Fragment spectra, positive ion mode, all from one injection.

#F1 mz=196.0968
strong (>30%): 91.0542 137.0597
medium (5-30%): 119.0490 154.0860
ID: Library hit: N-Acetyldopamine; C10H13NO3; [M+H]+; CC(=O)NCCc1ccc(O)c(O)c1. Stereochemistry is not determined. (Benzenoids > Phenols).
Annotated peaks: 154.0860 C8H12NO2+ (loss of C2H2O) | 137.0597 C8H9O2+ (piece *CCc1ccc(O)c(O)c1) | 119.0490 C8H7O+ (loss of C2H7NO2) | 91.0542 C7H7+ benzyl/tropylium

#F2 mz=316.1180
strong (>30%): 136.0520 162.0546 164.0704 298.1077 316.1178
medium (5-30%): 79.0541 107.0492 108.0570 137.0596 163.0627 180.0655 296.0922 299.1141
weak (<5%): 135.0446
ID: C17H18NO5+; most likely C17H17NO5 as [M+H]+. No structure assigned. Likely class: Protoberberine alkaloids and derivatives. Estimated probability 0.94.
Ranked candidates for C17H17NO5 [M+H]+: [O-][N+]12CCc3cc(O)c(O)cc3C1Cc1ccc(O)c(O)c1C2 (in silico) (0.17) | something else (0.83)
Annotated peaks: 316.1178 precursor | 298.1077 C17H16NO4+ (loss of H2O) | 180.0655 C9H10NO3+ | 164.0704 C9H10NO2+ | 163.0627 C9H9NO2+• | 162.0546 C9H8NO2+ | 137.0596 C8H9O2+ | 136.0520 C8H8O2+• | 135.0446 C8H7O2+ | 108.0570 C7H8O+• | 107.0492 C7H7O+ | 79.0541 C6H7+

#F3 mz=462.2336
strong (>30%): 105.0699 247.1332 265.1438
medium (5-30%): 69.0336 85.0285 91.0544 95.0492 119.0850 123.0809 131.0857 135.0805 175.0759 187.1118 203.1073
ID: C21H36NO10+; most likely C21H32O10 as [M+NH4]+. No structure assigned. Likely class: Prenol lipids. Estimated probability 0.92.
Ranked candidates for C21H32O10 [M+NH4]+: dihydrophaseic acid 4-O-glucoside, CC(C=CC1(O)C2(C)COC1(C)CC(OC1OC(CO)C(O)C(O)C1O)C2)=CC(=O)O (0.26) | CC1C2(OC3OC(CO)C(O)C(O)C3O)CC34CC(=O)OC3(CC(O)C4C)C1(C)CO2 (0.05) | something else (0.69)
Annotated peaks: 265.1438 C15H21O4+ | 247.1332 C15H19O3+ | 203.1073 C13H15O2+ | 187.1118 C13H15O+ | 175.0759 C11H11O2+ | 135.0805 C9H11O+ | 131.0857 C10H11+ | 123.0809 C8H11O+ | 119.0850 C9H11+ | 105.0699 C8H9+ | 95.0492 C6H7O+ | 91.0544 C7H7+ | 85.0285 C4H5O2+ | 69.0336 C4H5O+

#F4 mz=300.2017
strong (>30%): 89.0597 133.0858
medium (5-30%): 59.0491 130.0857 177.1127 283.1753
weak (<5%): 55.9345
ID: [M+NH4]+ of C12H26O7: Hexaethylene glycol, OCCOCCOCCOCCOCCOCCO. Likely class: Organooxygen compounds. Estimated probability 0.92.
Ranked candidates for C12H26O7 [M+NH4]+: Hexaethylene glycol, OCCOCCOCCOCCOCCOCCO (0.92) | something else (0.08)
Annotated peaks: 283.1753 C12H27O7+ (loss of NH3) | 133.0858 C6H13O3+ (piece *CCOCCOCCO) | 89.0597 C4H9O2+ (piece *CCOCCO) | 59.0491 C3H7O+

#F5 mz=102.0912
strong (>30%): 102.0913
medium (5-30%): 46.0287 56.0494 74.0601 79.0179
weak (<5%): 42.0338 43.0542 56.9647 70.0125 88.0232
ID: The ion is C5H12NO+. Estimated probability 1.00.
Annotated peaks: 102.0913 precursor | 74.0601 C3H8NO+ (loss of C2H4) | 56.0494 C3H6N+ (loss of C2H6O) | 46.0287 CH4NO+ (loss of C4H8) | 43.0542 C3H7+ (loss of C2H5NO) | 42.0338 C2H4N+ (loss of C3H8O)

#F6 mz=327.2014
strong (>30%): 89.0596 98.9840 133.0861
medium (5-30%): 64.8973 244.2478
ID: [M+H]+ of C14H30O8: heptaethylene glycol, OCCOCCOCCOCCOCCOCCOCCO. Likely class: Organooxygen compounds. Estimated probability 0.97.
Ranked candidates for C14H30O8 [M+H]+: heptaethylene glycol, OCCOCCOCCOCCOCCOCCOCCO (0.97) | something else (0.03)
Annotated peaks: 133.0861 C6H13O3+ (piece *CCOCCOCCO) | 89.0596 C4H9O2+ (piece *CCOCCO)

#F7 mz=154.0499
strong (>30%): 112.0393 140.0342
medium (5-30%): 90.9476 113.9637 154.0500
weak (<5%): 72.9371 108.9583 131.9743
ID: C7H8NO3+; most likely C7H7NO3 as [M+H]+. No structure assigned. Estimated probability 0.93.
Annotated peaks: 154.0500 precursor | 140.0342 C6H6NO3+ (loss of CH2) | 112.0393 C5H6NO2+ (loss of C2H2O)

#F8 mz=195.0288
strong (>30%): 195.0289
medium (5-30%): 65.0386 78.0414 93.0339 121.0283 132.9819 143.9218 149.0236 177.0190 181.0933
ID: C9H7O5+; most likely C9H6O5 as [M+H]+. No structure assigned. Estimated probability 0.93.
Ranked candidates for C9H6O5 [M+H]+: 4,6-dihydroxy-3-oxo-1H-2-benzofuran-5-carbaldehyde, O=Cc1c(O)cc2c(c1O)C(=O)OC2 (0.11) | 6,7,8-trihydroxycoumarin, O=c1ccc2cc(O)c(O)c(O)c2o1 (0.04) | 3,4,8-Trihydroxycoumarin, O=c1oc2c(O)cccc2c(O)c1O (0.03) | something else (0.82)
Annotated peaks: 195.0289 precursor | 177.0190 C9H5O4+ (loss of H2O) | 149.0236 C8H5O3+ (loss of CH2O2) | 121.0283 C7H5O2+ (loss of C2H2O3) | 93.0339 C6H5O+ | 65.0386 C5H5+

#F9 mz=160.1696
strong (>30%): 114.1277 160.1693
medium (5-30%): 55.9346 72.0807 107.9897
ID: C9H22NO+; most likely C9H21NO as [M+H]+. No structure assigned. Estimated probability 0.92.
Annotated peaks: 160.1693 precursor | 114.1277 C7H16N+ (loss of C2H6O) | 72.0807 C4H10N+ (loss of C5H12O)

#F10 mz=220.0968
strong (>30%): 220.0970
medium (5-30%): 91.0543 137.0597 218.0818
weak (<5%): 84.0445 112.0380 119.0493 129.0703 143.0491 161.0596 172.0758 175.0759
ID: The ion is C12H14NO3+. Estimated probability 1.00.
Annotated peaks: 220.0970 precursor | 175.0759 C11H11O2+ (loss of CH3NO) | 172.0758 C11H10NO+ (loss of CH4O2) | 161.0596 C10H9O2+ (loss of C2H5NO) | 143.0491 C10H7O+ (loss of C2H7NO2) | 137.0597 C8H9O2+ (loss of C4H5NO) | 129.0703 C10H9+ (loss of C2H5NO3) | 119.0493 C8H7O+ | 91.0543 C7H7+ | 84.0445 C4H6NO+

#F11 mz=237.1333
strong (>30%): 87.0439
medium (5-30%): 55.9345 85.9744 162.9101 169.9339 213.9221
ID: C10H21O6+; most likely C10H20O6 as [M+H]+. No structure assigned. Estimated probability 0.97.
Ranked candidates for C10H20O6 [M+H]+: 2-[2-[2-(2-hydroxyethoxy)ethoxy]ethoxy]ethyl acetate, CC(=O)OCCOCCOCCOCCO (in silico) (0.20) | something else (0.80)
Annotated peaks: 87.0439 C4H7O2+

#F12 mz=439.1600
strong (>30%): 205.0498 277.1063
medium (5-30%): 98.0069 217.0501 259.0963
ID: C21H27O10+; most likely C21H26O10 as [M+H]+. No structure assigned. Estimated probability 0.86.
Annotated peaks: 277.1063 C15H17O5+ | 259.0963 C15H15O4+ | 217.0501 C12H9O4+ | 205.0498 C11H9O4+

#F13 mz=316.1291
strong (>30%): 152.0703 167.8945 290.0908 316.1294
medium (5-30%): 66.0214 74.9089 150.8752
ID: Unknown.

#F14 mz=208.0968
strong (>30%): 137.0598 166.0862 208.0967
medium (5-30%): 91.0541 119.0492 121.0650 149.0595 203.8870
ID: C11H14NO3+; most likely C11H13NO3 as [M+H]+. No structure assigned. Likely class: Tetrahydroisoquinolines. Estimated probability 0.98.
Ranked candidates for C11H13NO3 [M+H]+: 1-(6,7-dihydroxy-3,4-dihydro-1H-isoquinolin-2-yl)ethanone, CC(=O)N1CCc2cc(O)c(O)cc2C1 (0.48) | something else (0.52)
Annotated peaks: 208.0967 precursor | 166.0862 C9H12NO2+ (loss of C2H2O) | 149.0595 C9H9O2+ (loss of C2H5NO) | 137.0598 C8H9O2+ (loss of C3H5NO) | 121.0650 C8H9O+ (loss of C3H5NO2) | 119.0492 C8H7O+ (loss of C3H7NO2) | 91.0541 C7H7+

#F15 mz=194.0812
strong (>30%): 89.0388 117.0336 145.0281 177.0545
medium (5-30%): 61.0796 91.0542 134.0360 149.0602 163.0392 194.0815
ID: [M+H]+, C10H11NO3, COc1cc(C=CC(N)=O)ccc1O, Ferulamide [level 2]. (Phenylpropanoids and polyketides / Cinnamic acids and derivatives). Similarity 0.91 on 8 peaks.
Annotated peaks: 194.0815 precursor | 177.0545 C10H9O3+ feruloyl acylium | 163.0392 C9H7O3+ caffeoyl acylium | 149.0602 C9H9O2+ (loss of CH3NO) | 145.0281 C9H5O2+ (loss of CH7NO) | 117.0336 C8H5O+ (loss of C2H7NO2) | 91.0542 C7H7+ benzyl/tropylium | 89.0388 C7H5+

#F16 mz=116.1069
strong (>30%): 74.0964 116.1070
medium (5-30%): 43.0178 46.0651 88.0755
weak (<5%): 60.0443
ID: The ion is C6H14NO+. Estimated probability 1.00.
Annotated peaks: 116.1070 precursor | 88.0755 C4H10NO+ (loss of C2H4) | 74.0964 C4H12N+ (loss of C2H2O) | 60.0443 C2H6NO+ (loss of C4H8) | 46.0651 C2H8N+ (loss of C4H6O) | 43.0178 C2H3O+ (loss of C4H11N)

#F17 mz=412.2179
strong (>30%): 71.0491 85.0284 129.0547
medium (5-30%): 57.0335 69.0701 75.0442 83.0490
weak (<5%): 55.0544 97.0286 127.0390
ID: C17H34NO10+; most likely C17H30O10 as [M+NH4]+. No structure assigned. Estimated probability 0.99.
Ranked candidates for C17H30O10 [M+NH4]+: C=C(C)CCOC1OC(COC2OC(C)C(O)C(O)C2O)C(O)C(O)C1O (in silico) (0.11) | C=CC(C)(C)OC1OC(COC2OC(C)C(O)C(O)C2O)C(O)C(O)C1O (0.06) | C=C(C)CCOC1OC(CO)C(O)C(O)C1OC1OC(C)C(O)C(O)C1O (in silico) (0.04) | something else (0.79)
Annotated peaks: 129.0547 C6H9O3+ | 127.0390 C6H7O3+ | 97.0286 C5H5O2+ | 85.0284 C4H5O2+ | 83.0490 C5H7O+ | 75.0442 C3H7O2+ | 71.0491 C4H7O+ | 69.0701 C5H9+ | 57.0335 C3H5O+ | 55.0544 C4H7+

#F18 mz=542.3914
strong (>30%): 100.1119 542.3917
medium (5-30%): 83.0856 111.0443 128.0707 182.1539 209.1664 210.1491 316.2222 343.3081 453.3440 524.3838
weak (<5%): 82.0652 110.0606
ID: C27H52N5O6+; most likely C27H51N5O6 as [M+H]+. No structure assigned. Likely class: Carboxylic acids and derivatives. Estimated probability 0.94.
Annotated peaks: 542.3917 precursor | 453.3440 C24H45N4O4+ (loss of C3H7NO2) | 316.2222 C15H30N3O4+ | 210.1491 C12H20NO2+ | 182.1539 C11H20NO+ | 128.0707 C6H10NO2+ | 111.0443 C6H7O2+ | 110.0606 C6H8NO+ | 100.1119 C6H14N+ | 83.0856 C6H11+ | 82.0652 C5H8N+

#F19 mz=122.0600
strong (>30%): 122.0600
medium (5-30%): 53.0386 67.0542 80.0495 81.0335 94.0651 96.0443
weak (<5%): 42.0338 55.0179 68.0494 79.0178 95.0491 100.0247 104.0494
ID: The ion is C7H8NO+. Estimated probability 0.99.
Annotated peaks: 122.0600 precursor | 104.0494 C7H6N+ (loss of H2O) | 96.0443 C5H6NO+ (loss of C2H2) | 95.0491 C6H7O+ (loss of HCN) | 94.0651 C6H8N+ (loss of CO) | 81.0335 C5H5O+ (loss of C2H3N) | 80.0495 C5H6N+ (loss of C2H2O) | 79.0178 C5H3O+ (loss of C2H5N) | 68.0494 C4H6N+ (loss of C3H2O) | 67.0542 C5H7+ (loss of C2HNO) | 55.0179 C3H3O+ (loss of C4H5N) | 53.0386 C4H5+ (loss of C3H3NO) | 42.0338 C2H4N+ (loss of C5H4O)

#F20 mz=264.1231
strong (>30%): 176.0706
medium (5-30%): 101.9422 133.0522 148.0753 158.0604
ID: C14H18NO4+; most likely C14H17NO4 as [M+H]+. No structure assigned. Estimated probability 0.94.
Annotated peaks: 176.0706 C10H10NO2+ (loss of C4H8O2) | 158.0604 C10H8NO+ | 148.0753 C9H10NO+

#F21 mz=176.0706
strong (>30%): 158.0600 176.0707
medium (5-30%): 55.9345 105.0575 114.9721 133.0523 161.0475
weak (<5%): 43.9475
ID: The ion is C10H10NO2+. Estimated probability 1.00.
Annotated peaks: 176.0707 precursor | 161.0475 C9H7NO2+• | 158.0600 C10H8NO+ (loss of H2O) | 133.0523 C8H7NO+• | 105.0575 C7H7N+•

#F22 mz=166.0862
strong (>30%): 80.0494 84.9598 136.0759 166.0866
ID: The ion is C9H12NO2+. Possibly formed in the source. Estimated probability 1.00.
Annotated peaks: 166.0866 precursor | 136.0759 C8H10NO+ (loss of CH2O) | 80.0494 C5H6N+ (loss of C4H6O2)

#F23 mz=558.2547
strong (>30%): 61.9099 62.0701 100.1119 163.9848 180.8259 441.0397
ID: Not annotated.

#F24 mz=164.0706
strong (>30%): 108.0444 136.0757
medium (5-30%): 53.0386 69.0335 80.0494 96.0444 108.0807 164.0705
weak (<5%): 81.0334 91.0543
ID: The ion is C9H10NO2+. Estimated probability 0.99.
Annotated peaks: 164.0705 precursor | 136.0757 C8H10NO+ (loss of CO) | 108.0807 C7H10N+ (loss of C2O2) | 108.0444 C6H6NO+ (loss of C3H4O) | 96.0444 C5H6NO+ (loss of C4H4O) | 91.0543 C7H7+ (loss of C2H3NO2) | 81.0334 C5H5O+ (loss of C4H5NO) | 80.0494 C5H6N+ (loss of C4H4O2) | 69.0335 C4H5O+ (loss of C5H5NO) | 53.0386 C4H5+

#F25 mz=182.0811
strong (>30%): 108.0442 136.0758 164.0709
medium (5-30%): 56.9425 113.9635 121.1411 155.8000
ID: C9H12NO3+; most likely C9H11NO3 as [M+H]+. No structure assigned. Estimated probability 0.94.
Annotated peaks: 164.0709 C9H10NO2+ (loss of H2O) | 136.0758 C8H10NO+ (loss of CH2O2) | 108.0442 C6H6NO+ (loss of C3H6O2)

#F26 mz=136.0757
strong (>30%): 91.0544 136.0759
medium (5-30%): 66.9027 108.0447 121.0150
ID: The ion is C8H10NO+. Estimated probability 1.00.
Annotated peaks: 136.0759 precursor | 108.0447 C6H6NO+ (loss of C2H4) | 91.0544 C7H7+ (loss of CH3NO)

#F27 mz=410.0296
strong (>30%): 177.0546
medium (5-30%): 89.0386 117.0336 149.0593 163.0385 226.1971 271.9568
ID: Unknown.

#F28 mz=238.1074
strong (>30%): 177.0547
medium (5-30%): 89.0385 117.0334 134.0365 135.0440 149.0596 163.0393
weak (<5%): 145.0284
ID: The ion is C12H16NO4+. Likely class: Cinnamic acids and derivatives. Estimated probability 1.00.
Annotated peaks: 177.0547 C10H9O3+ (loss of C2H7NO) | 163.0393 C9H7O3+ (loss of C3H9NO) | 149.0596 C9H9O2+ (loss of C3H7NO2) | 145.0284 C9H5O2+ (loss of C3H11NO2) | 135.0440 C8H7O2+ | 117.0334 C8H5O+ | 89.0385 C7H5+

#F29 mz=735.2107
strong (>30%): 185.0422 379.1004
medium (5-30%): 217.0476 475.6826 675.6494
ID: The ion is C32H40NaO18+. Estimated probability 1.00.
Annotated peaks: 379.1004 C16H20NaO9+ | 217.0476 C10H10NaO4+ | 185.0422 C6H10NaO5+

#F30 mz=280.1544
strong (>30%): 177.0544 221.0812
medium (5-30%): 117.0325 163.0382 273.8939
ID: The ion is C15H22NO4+. Estimated probability 0.99.
Annotated peaks: 221.0812 C12H13O4+ (loss of C3H9N) | 177.0544 C10H9O3+ | 163.0382 C9H7O3+ | 117.0325 C8H5O+

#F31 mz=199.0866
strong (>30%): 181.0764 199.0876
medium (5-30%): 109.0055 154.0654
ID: C12H11N2O+; most likely C12H10N2O as [M+H]+. No structure assigned. Estimated probability 0.98.
Ranked candidates for C12H10N2O [M+H]+: 4-Nitrosodiphenylamine, O=Nc1ccc(Nc2ccccc2)cc1 (0.27) | something else (0.73)
Annotated peaks: 199.0876 precursor | 181.0764 C12H9N2+ (loss of H2O) | 154.0654 C11H8N+ (loss of CH3NO)

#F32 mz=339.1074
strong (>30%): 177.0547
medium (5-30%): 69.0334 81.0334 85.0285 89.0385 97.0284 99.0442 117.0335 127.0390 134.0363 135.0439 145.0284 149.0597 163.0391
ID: The ion is C16H19O8+. Likely class: Cinnamic acids and derivatives. Estimated probability 1.00.
Annotated peaks: 177.0547 C10H9O3+ | 163.0391 C9H7O3+ | 149.0597 C9H9O2+ | 145.0284 C9H5O2+ | 135.0439 C8H7O2+ | 127.0390 C6H7O3+ | 117.0335 C8H5O+ | 99.0442 C5H7O2+ | 97.0284 C5H5O2+ | 89.0385 C7H5+ | 85.0285 C4H5O2+ | 81.0334 C5H5O+ | 69.0334 C4H5O+

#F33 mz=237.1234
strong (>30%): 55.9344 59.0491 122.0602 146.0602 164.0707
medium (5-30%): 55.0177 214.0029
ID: The ion is C12H17N2O3+. Estimated probability 0.98.
Annotated peaks: 164.0707 C9H10NO2+ (loss of C3H7NO) | 146.0602 C9H8NO+ (loss of C3H9NO2) | 122.0602 C7H8NO+ | 59.0491 C3H7O+ | 55.0177 C3H3O+
